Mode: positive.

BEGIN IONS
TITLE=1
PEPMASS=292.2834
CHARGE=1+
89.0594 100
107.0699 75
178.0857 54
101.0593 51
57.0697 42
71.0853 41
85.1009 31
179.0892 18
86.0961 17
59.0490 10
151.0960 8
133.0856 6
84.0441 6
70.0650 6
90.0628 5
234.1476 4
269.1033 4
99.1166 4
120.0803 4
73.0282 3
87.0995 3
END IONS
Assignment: Ion C16H38NO3+, likely [M+NH4]+ of C16H34O3; structure open. Likely class: Organooxygen compounds. Estimated probability 0.96. tR 526 s.
Peaks:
107.0699 C4H11O3+ (C12H27N lost)
101.0593 C5H9O2+ (C11H29NO lost)
85.1009 C6H13+
71.0853 C5H11+
59.0490 C3H7O+
57.0697 C4H9+
Possible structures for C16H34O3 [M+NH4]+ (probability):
2-(2-dodecoxyethoxy)ethanol, CCCCCCCCCCCCOCCOCCO 0.10
other 0.90

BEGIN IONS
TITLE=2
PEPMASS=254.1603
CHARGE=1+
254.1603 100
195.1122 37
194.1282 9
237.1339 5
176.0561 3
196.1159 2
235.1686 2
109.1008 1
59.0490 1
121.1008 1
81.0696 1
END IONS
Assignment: Ion formula probably C11H20N5O2+. Estimated probability 0.58. tR 527 s.
Peaks:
254.1603 precursor
237.1339 C11H17N4O2+ (NH3 lost)
195.1122 C10H15N2O2+ (CH5N3 lost)
194.1282 C10H16N3O+ (CH4N2O lost)
Possible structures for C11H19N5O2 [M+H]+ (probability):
Verpacamide A, NC(N)=NCCCC1NC(=O)C2CCCN2C1=O 0.20
other 0.80

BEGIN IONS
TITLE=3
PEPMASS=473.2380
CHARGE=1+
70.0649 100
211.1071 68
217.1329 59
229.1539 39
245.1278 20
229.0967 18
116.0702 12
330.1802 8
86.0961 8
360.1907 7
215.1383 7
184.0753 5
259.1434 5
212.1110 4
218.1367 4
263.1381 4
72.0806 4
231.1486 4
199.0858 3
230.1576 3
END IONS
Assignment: Ion C24H33N4O6+, likely [M+H]+ of C24H32N4O6; structure open. Likely class: Polypeptides. Estimated probability 1.00. tR 526 s.
Peaks:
360.1907 C19H26N3O4+ (C5H7NO2 lost)
330.1802 C18H24N3O3+ (C6H9NO3 lost)
263.1381 C14H19N2O3+
259.1434 C15H19N2O2+
245.1278 C14H17N2O2+
229.1539 C11H21N2O3+
229.0967 C13H13N2O2+
217.1329 C13H17N2O+
215.1383 C10H19N2O3+
211.1071 C10H15N2O3+
184.0753 C12H10NO+
116.0702 C5H10NO2+
86.0961 C5H12N+
70.0649 C4H8N+

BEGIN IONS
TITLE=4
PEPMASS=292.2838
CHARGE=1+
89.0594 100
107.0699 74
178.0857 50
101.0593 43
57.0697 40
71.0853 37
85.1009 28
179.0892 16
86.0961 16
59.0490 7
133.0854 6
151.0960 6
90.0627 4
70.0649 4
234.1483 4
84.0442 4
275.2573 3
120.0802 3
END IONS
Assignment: Ion C16H38NO3+, likely [M+NH4]+ of C16H34O3; structure open. Likely class: Organooxygen compounds. Estimated probability 0.96. tR 526 s.
Peaks:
107.0699 C4H11O3+ (C12H27N lost)
101.0593 C5H9O2+ (C11H29NO lost)
85.1009 C6H13+
71.0853 C5H11+
59.0490 C3H7O+
57.0697 C4H9+
Possible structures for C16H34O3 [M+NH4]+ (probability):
2-(2-dodecoxyethoxy)ethanol, CCCCCCCCCCCCOCCOCCO 0.10
other 0.90

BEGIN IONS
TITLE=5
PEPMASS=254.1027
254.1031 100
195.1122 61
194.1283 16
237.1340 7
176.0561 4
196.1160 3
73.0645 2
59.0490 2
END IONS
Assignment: No confident match or formula. tR 524 s.

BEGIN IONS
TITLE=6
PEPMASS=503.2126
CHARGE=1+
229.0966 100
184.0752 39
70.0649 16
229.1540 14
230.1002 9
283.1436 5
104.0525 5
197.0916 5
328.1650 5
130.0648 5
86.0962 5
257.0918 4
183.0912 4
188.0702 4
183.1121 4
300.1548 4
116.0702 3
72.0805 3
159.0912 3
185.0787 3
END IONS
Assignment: Not annotated. tR 523 s.

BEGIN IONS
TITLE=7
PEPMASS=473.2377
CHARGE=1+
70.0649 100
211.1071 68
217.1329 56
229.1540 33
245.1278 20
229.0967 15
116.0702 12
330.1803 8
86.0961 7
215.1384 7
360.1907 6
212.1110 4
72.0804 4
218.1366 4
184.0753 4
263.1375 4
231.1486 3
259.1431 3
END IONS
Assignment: Ion C24H33N4O6+, likely [M+H]+ of C24H32N4O6; structure open. Likely class: Polypeptides. Estimated probability 1.00. tR 526 s.
Peaks:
360.1907 C19H26N3O4+ (C5H7NO2 lost)
330.1803 C18H24N3O3+ (C6H9NO3 lost)
245.1278 C14H17N2O2+
229.1540 C11H21N2O3+
229.0967 C13H13N2O2+
217.1329 C13H17N2O+
215.1384 C10H19N2O3+
211.1071 C10H15N2O3+
116.0702 C5H10NO2+
86.0961 C5H12N+
70.0649 C4H8N+

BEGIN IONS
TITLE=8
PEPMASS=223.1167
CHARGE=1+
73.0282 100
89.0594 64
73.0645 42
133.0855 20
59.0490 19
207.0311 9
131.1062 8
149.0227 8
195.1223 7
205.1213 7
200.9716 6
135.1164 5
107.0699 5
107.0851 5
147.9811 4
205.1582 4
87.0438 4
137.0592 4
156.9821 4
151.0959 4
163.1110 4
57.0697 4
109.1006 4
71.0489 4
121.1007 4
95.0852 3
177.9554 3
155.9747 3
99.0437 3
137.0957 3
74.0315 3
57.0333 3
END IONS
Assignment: Ion C9H19O6+, likely [M+H]+ of C9H18O6; structure open. Estimated probability 0.98. tR 525 s.
Peaks:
195.1223 C8H19O5+ (CO lost)
151.0959 C6H15O4+ (C3H4O2 lost)
137.0592 C8H9O2+ (CH10O4 lost)
133.0855 C6H13O3+ (C3H6O3 lost)
131.1062 C7H15O2+ (C2H4O4 lost)
107.0851 C8H11+ (CH8O6 lost)
107.0699 C4H11O3+ (C5H8O3 lost)
89.0594 C4H9O2+ (C5H10O4 lost)
87.0438 C4H7O2+ (C5H12O4 lost)
73.0645 C4H9O+ (C5H10O5 lost)
73.0282 C3H5O2+ (C6H14O4 lost)
59.0490 C3H7O+ (C6H12O5 lost)
Possible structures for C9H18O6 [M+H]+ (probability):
2-[2-[2-(2-hydroxyethoxy)ethoxy]ethoxy]ethyl formate, O=COCCOCCOCCOCCO 0.50
other 0.50

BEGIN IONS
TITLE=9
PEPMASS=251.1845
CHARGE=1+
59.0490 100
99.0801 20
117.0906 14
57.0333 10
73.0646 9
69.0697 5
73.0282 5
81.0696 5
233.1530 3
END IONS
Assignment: Ion C12H27O5+, likely [M+H]+ of C12H26O5; structure open. Likely class: Organooxygen compounds. Estimated probability 0.99. tR 522 s.
Peaks:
117.0906 C6H13O2+ (C6H14O3 lost)
99.0801 C6H11O+ (C6H16O4 lost)
81.0696 C6H9+ (C6H18O5 lost)
73.0646 C4H9O+ (C8H18O4 lost)
73.0282 C3H5O2+ (C9H22O3 lost)
69.0697 C5H9+ (C7H18O5 lost)
59.0490 C3H7O+ (C9H20O4 lost)
57.0333 C3H5O+ (C9H22O4 lost)
Possible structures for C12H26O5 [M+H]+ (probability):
Tetrapropylene glycol, CC(O)COC(C)COC(C)COC(C)CO 0.18
CC(O)COC(C)COCC(C)OCC(C)O 0.10
other 0.72

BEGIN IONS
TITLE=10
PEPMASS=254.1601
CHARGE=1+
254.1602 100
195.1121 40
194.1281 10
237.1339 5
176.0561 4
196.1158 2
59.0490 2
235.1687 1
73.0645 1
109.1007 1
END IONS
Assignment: The ion is C11H20N5O2+. Estimated probability 0.96. tR 525 s.
Peaks:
254.1602 precursor
237.1339 C11H17N4O2+ (NH3 lost)
195.1121 C10H15N2O2+ (CH5N3 lost)
194.1281 C10H16N3O+ (CH4N2O lost)

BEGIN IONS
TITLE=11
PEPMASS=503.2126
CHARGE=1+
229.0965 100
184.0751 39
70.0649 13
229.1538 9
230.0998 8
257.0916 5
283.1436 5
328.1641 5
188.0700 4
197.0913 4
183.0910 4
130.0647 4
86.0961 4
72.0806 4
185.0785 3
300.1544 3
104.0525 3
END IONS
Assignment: Not annotated. tR 524 s.

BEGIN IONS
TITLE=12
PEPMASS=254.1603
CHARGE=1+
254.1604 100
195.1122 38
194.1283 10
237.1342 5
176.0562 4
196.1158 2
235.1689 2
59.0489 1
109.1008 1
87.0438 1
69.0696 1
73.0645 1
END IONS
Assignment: Ion C11H20N5O2+, likely [M+H]+ of C11H19N5O2; structure open. Estimated probability 0.80. tR 526 s.
Peaks:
254.1604 precursor
237.1342 C11H17N4O2+ (NH3 lost)
195.1122 C10H15N2O2+ (CH5N3 lost)
194.1283 C10H16N3O+ (CH4N2O lost)
Possible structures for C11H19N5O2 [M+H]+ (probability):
Verpacamide A, NC(N)=NCCCC1NC(=O)C2CCCN2C1=O 0.20
other 0.80

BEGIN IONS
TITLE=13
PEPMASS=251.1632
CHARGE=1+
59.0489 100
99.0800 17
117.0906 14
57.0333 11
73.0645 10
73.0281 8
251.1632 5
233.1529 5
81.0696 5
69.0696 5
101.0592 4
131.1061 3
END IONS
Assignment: The ion is C15H23O3+. Estimated probability 1.00. tR 527 s.
Peaks:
251.1632 precursor
233.1529 C15H21O2+ (H2O lost)
117.0906 C6H13O2+ (C9H10O lost)
101.0592 C5H9O2+ (C10H14O lost)
99.0800 C6H11O+ (C9H12O2 lost)
81.0696 C6H9+ (C9H14O3 lost)
73.0645 C4H9O+ (C11H14O2 lost)
73.0281 C3H5O2+ (C12H18O lost)
69.0696 C5H9+ (C10H14O3 lost)
59.0489 C3H7O+ (C12H16O2 lost)
57.0333 C3H5O+ (C12H18O2 lost)

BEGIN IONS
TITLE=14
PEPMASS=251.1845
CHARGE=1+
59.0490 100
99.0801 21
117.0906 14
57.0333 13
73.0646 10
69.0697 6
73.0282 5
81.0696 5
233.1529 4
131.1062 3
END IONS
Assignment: Ion C12H27O5+, likely [M+H]+ of C12H26O5; structure open. Likely class: Organooxygen compounds. Estimated probability 0.98. tR 523 s.
Peaks:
117.0906 C6H13O2+ (C6H14O3 lost)
99.0801 C6H11O+ (C6H16O4 lost)
81.0696 C6H9+ (C6H18O5 lost)
73.0646 C4H9O+ (C8H18O4 lost)
73.0282 C3H5O2+ (C9H22O3 lost)
69.0697 C5H9+ (C7H18O5 lost)
59.0490 C3H7O+ (C9H20O4 lost)
57.0333 C3H5O+ (C9H22O4 lost)
Possible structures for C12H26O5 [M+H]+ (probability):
Tetrapropylene glycol, CC(O)COC(C)COC(C)COC(C)CO 0.18
CC(O)COC(C)COCC(C)OCC(C)O 0.10
other 0.72

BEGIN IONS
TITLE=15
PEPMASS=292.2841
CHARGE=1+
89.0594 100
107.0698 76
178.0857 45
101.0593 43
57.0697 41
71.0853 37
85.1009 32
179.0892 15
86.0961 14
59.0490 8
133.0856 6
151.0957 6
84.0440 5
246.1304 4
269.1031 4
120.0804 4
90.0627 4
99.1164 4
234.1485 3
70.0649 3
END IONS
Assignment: Ion C16H38NO3+, likely [M+NH4]+ of C16H34O3; structure open. Estimated probability 0.96. tR 524 s.
Peaks:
107.0698 C4H11O3+ (C12H27N lost)
101.0593 C5H9O2+ (C11H29NO lost)
85.1009 C6H13+
71.0853 C5H11+
59.0490 C3H7O+
57.0697 C4H9+
Possible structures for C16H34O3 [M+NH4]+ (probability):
2-(2-dodecoxyethoxy)ethanol, CCCCCCCCCCCCOCCOCCO 0.10
other 0.90

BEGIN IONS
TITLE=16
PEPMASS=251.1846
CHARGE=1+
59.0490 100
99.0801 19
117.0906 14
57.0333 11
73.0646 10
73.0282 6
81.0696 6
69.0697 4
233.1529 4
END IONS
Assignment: Ion C12H27O5+, likely [M+H]+ of C12H26O5; structure open. Estimated probability 0.99. tR 524 s.
Peaks:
117.0906 C6H13O2+ (C6H14O3 lost)
99.0801 C6H11O+ (C6H16O4 lost)
81.0696 C6H9+ (C6H18O5 lost)
73.0646 C4H9O+ (C8H18O4 lost)
73.0282 C3H5O2+ (C9H22O3 lost)
69.0697 C5H9+ (C7H18O5 lost)
59.0490 C3H7O+ (C9H20O4 lost)
57.0333 C3H5O+ (C9H22O4 lost)
Possible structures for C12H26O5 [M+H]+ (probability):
Tetrapropylene glycol, CC(O)COC(C)COC(C)COC(C)CO 0.18
CC(O)COC(C)COCC(C)OCC(C)O 0.10
other 0.72

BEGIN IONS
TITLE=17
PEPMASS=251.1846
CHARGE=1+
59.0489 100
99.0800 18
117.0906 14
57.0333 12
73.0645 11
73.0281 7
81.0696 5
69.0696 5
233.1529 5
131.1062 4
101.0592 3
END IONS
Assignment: Ion C12H27O5+, likely [M+H]+ of C12H26O5; structure open. Likely class: Organooxygen compounds. Estimated probability 0.98. tR 526 s.
Peaks:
117.0906 C6H13O2+ (C6H14O3 lost)
99.0800 C6H11O+ (C6H16O4 lost)
81.0696 C6H9+ (C6H18O5 lost)
73.0645 C4H9O+ (C8H18O4 lost)
73.0281 C3H5O2+ (C9H22O3 lost)
69.0696 C5H9+ (C7H18O5 lost)
59.0489 C3H7O+ (C9H20O4 lost)
57.0333 C3H5O+ (C9H22O4 lost)
Possible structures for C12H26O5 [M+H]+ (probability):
Tetrapropylene glycol, CC(O)COC(C)COC(C)COC(C)CO 0.18
CC(O)COC(C)COCC(C)OCC(C)O 0.10
other 0.72

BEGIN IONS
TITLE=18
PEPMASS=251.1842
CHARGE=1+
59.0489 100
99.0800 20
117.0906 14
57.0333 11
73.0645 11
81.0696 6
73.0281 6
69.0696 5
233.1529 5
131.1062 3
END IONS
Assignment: Ion C12H27O5+, likely [M+H]+ of C12H26O5; structure open. Estimated probability 0.98. tR 525 s.
Peaks:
117.0906 C6H13O2+ (C6H14O3 lost)
99.0800 C6H11O+ (C6H16O4 lost)
81.0696 C6H9+ (C6H18O5 lost)
73.0645 C4H9O+ (C8H18O4 lost)
73.0281 C3H5O2+ (C9H22O3 lost)
69.0696 C5H9+ (C7H18O5 lost)
59.0489 C3H7O+ (C9H20O4 lost)
57.0333 C3H5O+ (C9H22O4 lost)
Possible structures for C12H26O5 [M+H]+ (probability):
Tetrapropylene glycol, CC(O)COC(C)COC(C)COC(C)CO 0.18
CC(O)COC(C)COCC(C)OCC(C)O 0.10
other 0.72

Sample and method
Organism or sample type: Archangium primigenium
Mass spectrometer: Orbitrap Fusion
Sample: method: Orbitrap Fusion
Dataset: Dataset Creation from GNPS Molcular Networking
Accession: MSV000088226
